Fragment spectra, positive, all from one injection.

{"title": "S1", "precursorMz": 517.3433, "precursorCharge": "1+", "ms2": [[109.1040,22],[137.0576,23],[161.1356,25],[184.1006,26],[185.0837,22],[195.0195,21],[231.0787,22],[247.8469,29],[251.0469,556,"C12H12O4P+"],[252.0473,88],[307.1086,898,"C16H20O4P+"],[307.1560,39],[307.1883,24],[308.1107,156],[314.2844,21],[347.1455,37],[363.1704,999,"C20H28O4P+ loss of C11H22"],[364.1768,281],[365.1750,37],[367.1708,23],[381.2260,22],[403.2029,31],[404.1946,31],[419.2317,95,"C24H36O4P+ loss of C7H14"],[420.2355,69],[475.2906,36],[515.3530,98],[517.3433,50,"C31H50O4P+ (precursor)"]]}
Likely formula C31H49O4P ([M+H]+, ion C31H50O4P+). Likely class: Organic phosphoric acids and derivatives. Estimated probability 0.94. RT 10.4 min.
Possible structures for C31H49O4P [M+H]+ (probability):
CC(C)OP(=O)(Oc1ccc(C(C)(C)C)cc1C(C)(C)C)Oc1ccc(C(C)(C)C)cc1C(C)(C)C (in silico), p=0.14
CCCOP(=O)(Oc1ccc(C(C)(C)C)cc1C(C)(C)C)Oc1ccc(C(C)(C)C)cc1C(C)(C)C (in silico), p=0.06
none of these, p=0.80

{"title": "S2", "precursorMz": 552.5321, "precursorCharge": "1+", "ms2": [[85.0999,79,"C6H13+"],[86.0967,74],[87.0455,74],[133.0888,94],[137.0596,92,"C8H9O2+"],[181.0870,75],[211.2044,82,"C14H27O+"],[252.2747,161],[253.2782,84],[256.2752,95],[262.2491,88],[264.2689,999,"C18H34N+"],[264.3263,91],[265.2731,153],[266.2838,77,"C18H36N+"],[267.0382,74],[269.2635,77],[278.2491,177,"C18H32NO+"],[278.2817,188],[282.2788,244,"C18H36NO+"],[296.2940,130,"C19H38NO+"],[388.3152,97],[463.3676,79],[509.3280,79],[517.5257,79],[534.5245,81,"C35H68NO2+ loss of H2O"],[550.5475,103],[550.6309,396]]}
ceramide; Cer 18:1;O2/17:0; C35H69NO3; [M+H]+. RT 10.1 min.

{"title": "S3", "precursorMz": 806.5687, "precursorCharge": "1+", "ms2": [[181.0898,172],[184.0755,999,"C12H10NO+"],[186.0751,182,"C8H12NO4+"],[216.9193,119],[243.1258,93],[251.2262,101],[371.2367,164],[453.1595,129],[609.5138,108],[610.5006,177],[621.4977,111,"C38H70O4P+ loss of C8H11NO4"],[624.4895,131],[626.5428,119],[635.5118,93],[662.6243,124],[664.5189,126],[666.4830,106,"C38H69NO6P+ loss of C8H12O2"],[677.4535,114,"C39H66O7P+ loss of C7H15NO"],[680.5666,126],[689.6198,101],[711.6234,98],[730.6803,103],[742.6415,182],[745.5480,96],[746.4710,106],[764.5067,134],[802.5186,134],[804.5659,103]]}
Fragments are those of a phosphatidylcholine. Mass fits PC 38:6, C46H80NO8P, as [M+H]+. RT 12.4 min.

{"title": "S4", "precursorMz": 286.1801, "precursorCharge": "1+", "ms2": [[55.9140,67],[77.9353,89],[108.8905,65],[115.0318,72],[115.0765,113,"C6H11O2+ loss of C12H13N"],[129.0632,123],[130.0649,196,"C9H8N+ loss of C9H16O2"],[132.0476,74],[142.0645,73,"C10H8N+ loss of C8H16O2"],[146.0594,282,"C9H8NO+ loss of C9H16O"],[147.0684,254],[162.0609,109],[173.0623,74],[174.0560,90,"C10H8NO2+ loss of C8H16"],[175.0618,999],[176.0670,252],[180.0829,63],[186.0562,707,"C11H8NO2+ loss of C7H16"],[186.0916,120,"C12H12NO+ loss of C6H12O"],[186.1322,81],[187.0599,109],[188.0714,257,"C11H10NO2+ loss of C7H14"],[189.0809,66],[200.0723,131,"C12H10NO2+ loss of C6H14"],[202.0853,69,"C12H12NO2+ loss of C6H12"],[230.8695,67],[242.1166,78,"C15H16NO2+ loss of C3H8"],[286.1816,154,"C18H24NO2+ (precursor)"]]}
Likely formula C18H23NO2 ([M+H]+, ion C18H24NO2+). Estimated probability 0.91. RT 12.2 min.
Possible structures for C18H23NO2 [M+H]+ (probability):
1-hydroxy-2-(non-1-en-1-yl)quinolin-4-one, CCCCCCCC=Cc1cc(=O)c2ccccc2n1O, p=0.30
CCCCCCCC=Cc1[nH]c2ccccc2c(=O)c1O (in silico), p=0.12
none of these, p=0.58

{"title": "S5", "precursorMz": 716.5223, "precursorCharge": "1+", "ms2": [[81.0706,130,"C6H9+"],[87.0438,89,"C4H7O2+"],[95.0868,99,"C7H11+"],[97.0977,102],[103.0710,93],[137.1347,83],[144.0783,95],[149.1301,84],[154.0568,99],[163.1508,108],[164.0093,111],[184.0734,130,"C5H15NO4P+"],[188.0818,100],[197.0852,108],[239.2504,93],[282.2803,87,"C18H36NO+"],[338.2644,86],[546.3708,96],[549.4885,167,"C35H65O4+ loss of C4H10NO4P"],[575.5021,999,"C37H67O4+ loss of C2H8NO4P"],[576.5082,610,"C33H71NO4P+ loss of C6H4O4"],[576.5732,108,"C38H74NO2+ loss of CHO6P"],[577.5109,136],[577.9506,89],[640.2960,95],[657.4869,98,"C37H70O7P+ loss of C2H5NO"],[677.0296,89],[713.4832,87]]}
Ion formula C39H75NO8P+; adduct and structure open. Likely class: Glycerophospholipids. Estimated probability 0.94. RT 11.3 min.

{"title": "S6", "precursorMz": 698.5528, "precursorCharge": "1+", "ms2": [[87.0437,166,"C4H7O2+"],[121.0984,114],[175.1420,131],[184.0730,999],[191.0703,142,"C11H11O3+"],[204.1348,122],[215.1312,133],[235.2495,133],[264.2682,350,"C18H34N+"],[265.2773,164],[266.2819,230],[282.2834,146],[297.1321,125,"C15H21O6+"],[311.2909,125],[318.2101,149],[343.2287,107,"C22H31O3+"],[355.0622,120],[397.7416,107],[408.7507,116],[482.2032,107],[482.3080,114],[488.3294,138],[532.5106,114,"C35H66NO2+ loss of C5H10O6"],[569.2924,188],[626.3824,188],[662.4858,114],[682.4292,111],[694.5247,109]]}
[M+H]+ of HexCer 18:1;O2/16:1, C40H75NO8 (rule-based lipid annotation). Double-bond positions are not determined. RT 10.7 min.

{"title": "S7", "precursorMz": 520.5084, "precursorCharge": "1+", "ms2": [[55.0035,114],[82.0705,98],[95.0847,126,"C7H11+"],[156.1708,80],[162.0480,67],[181.9440,67],[186.1265,74],[193.2057,72],[216.9338,78],[239.1528,100],[247.2435,101,"C18H31+"],[250.2533,92,"C17H32N+"],[252.2663,175],[253.2688,74],[254.2788,77],[263.7448,69],[264.2675,999,"C18H34N+"],[264.9276,69],[265.2702,247],[266.2721,111],[271.3138,108],[280.0400,80],[282.2801,423,"C18H36NO+"],[456.1005,88],[501.2847,92],[503.4902,70],[504.5077,92],[518.3217,83]]}
Lipid: Cer 18:1;O2/16:0 (C34H67NO3, [M+H-H2O]+). Double-bond positions are not determined. RT 12.5 min.

{"title": "S8", "precursorMz": 650.6440, "precursorCharge": "1+", "ms2": [[94.8699,84],[94.8950,56],[95.0868,89,"C7H11+"],[109.1001,59,"C8H13+"],[125.1347,56],[135.1236,80],[137.1348,79],[143.1541,80],[165.9276,79],[190.0279,73],[203.1252,73],[252.2671,157,"C17H34N+"],[254.2824,57,"C17H36N+"],[264.2675,999,"C18H34N+"],[264.3234,103],[265.2762,256],[282.2792,110,"C18H36NO+"],[283.2851,74],[292.3004,68,"C20H38N+"],[368.3929,57],[531.5989,73],[615.6396,60],[625.5038,57],[632.6387,80,"C42H82NO2+ loss of H2O"],[646.6245,87],[647.4283,168],[647.5347,62],[648.4197,59]]}
ceramide; Cer 18:1;O2/24:0; C42H83NO3; [M+H]+. RT 12.7 min.

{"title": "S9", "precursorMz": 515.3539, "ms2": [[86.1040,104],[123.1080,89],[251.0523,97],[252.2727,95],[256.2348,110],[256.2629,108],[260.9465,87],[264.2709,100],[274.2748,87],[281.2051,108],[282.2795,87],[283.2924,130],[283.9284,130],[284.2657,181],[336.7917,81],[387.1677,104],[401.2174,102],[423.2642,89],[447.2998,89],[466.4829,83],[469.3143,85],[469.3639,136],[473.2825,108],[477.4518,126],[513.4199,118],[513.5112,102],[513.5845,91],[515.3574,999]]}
Unassigned. RT 12.6 min.

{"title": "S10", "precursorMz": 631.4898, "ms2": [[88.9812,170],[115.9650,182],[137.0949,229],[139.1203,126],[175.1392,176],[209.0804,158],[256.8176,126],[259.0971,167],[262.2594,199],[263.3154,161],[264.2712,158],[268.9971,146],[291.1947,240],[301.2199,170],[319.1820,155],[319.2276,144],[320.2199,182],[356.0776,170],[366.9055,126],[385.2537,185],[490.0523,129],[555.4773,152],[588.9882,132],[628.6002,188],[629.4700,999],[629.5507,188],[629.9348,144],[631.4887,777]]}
Unknown. RT 11.1 min.

{"title": "S11", "precursorMz": 636.6279, "precursorCharge": "1+", "ms2": [[93.0776,68],[101.0567,92],[111.0498,87],[115.0742,65,"C6H11O2+"],[125.0923,71],[139.0665,78],[162.1012,62],[163.1049,65],[170.0782,73],[233.2264,64,"C17H29+"],[250.2523,109,"C17H32N+"],[252.2687,98,"C17H34N+"],[264.2682,999,"C18H34N+"],[265.2704,263],[266.2722,73],[282.2759,261],[283.2795,135],[293.3034,64],[326.3067,63,"C20H40NO2+"],[367.2182,65],[383.2561,70],[436.2870,65],[501.4674,64],[573.4617,83],[588.5956,69],[600.6125,68,"C41H78NO+ loss of 2 H2O"],[618.6146,95,"C41H80NO2+ loss of H2O"],[634.4430,78]]}
Level 3: Cer 18:1;O2/23:0 | C41H81NO3 | [M+H]+. RT 10.5 min.

{"title": "S12", "precursorMz": 286.1793, "precursorCharge": "1+", "ms2": [[118.9726,68],[130.0650,80,"C9H8N+ loss of C9H16O2"],[131.0669,76],[133.0520,122],[133.1024,77,"C10H13+ loss of C8H11NO2"],[146.0594,240,"C9H8NO+ loss of C9H16O"],[147.0679,144],[148.0723,103],[158.0954,79,"C11H12N+ loss of C7H12O2"],[174.0564,157,"C10H8NO2+ loss of C8H16"],[175.0632,899],[176.0690,150],[184.0764,70,"C12H10NO+ loss of C6H14O"],[185.0783,86],[186.0562,999,"C11H8NO2+ loss of C7H16"],[187.0592,297],[188.0690,391],[190.0850,121,"C11H12NO2+ loss of C7H12"],[193.0923,78],[198.0795,71],[199.0684,73],[200.0713,126,"C12H10NO2+ loss of C6H14"],[201.0770,73],[202.0853,293,"C12H12NO2+ loss of C6H12"],[212.0671,78],[244.1462,91],[284.3330,71],[286.1771,411,"C18H24NO2+ (precursor)"]]}
Likely formula C18H23NO2 ([M+H]+, ion C18H24NO2+). Likely class: Quinolines and derivatives. Estimated probability 0.91. RT 10.7 min.
Possible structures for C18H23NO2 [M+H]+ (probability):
1-hydroxy-2-(non-1-en-1-yl)quinolin-4-one, CCCCCCCC=Cc1cc(=O)c2ccccc2n1O, p=0.23
CCCCCCCC=Cc1[nH]c2ccccc2c(=O)c1O (in silico), p=0.12
none of these, p=0.65

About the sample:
Species named by the depositors: Homo sapiens
MS platform: maXis
Preparation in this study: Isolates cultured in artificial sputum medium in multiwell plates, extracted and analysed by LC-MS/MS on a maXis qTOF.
Medium: artificial sputum medium
Material: culture
Study: CF Strains ASM Media
MassIVE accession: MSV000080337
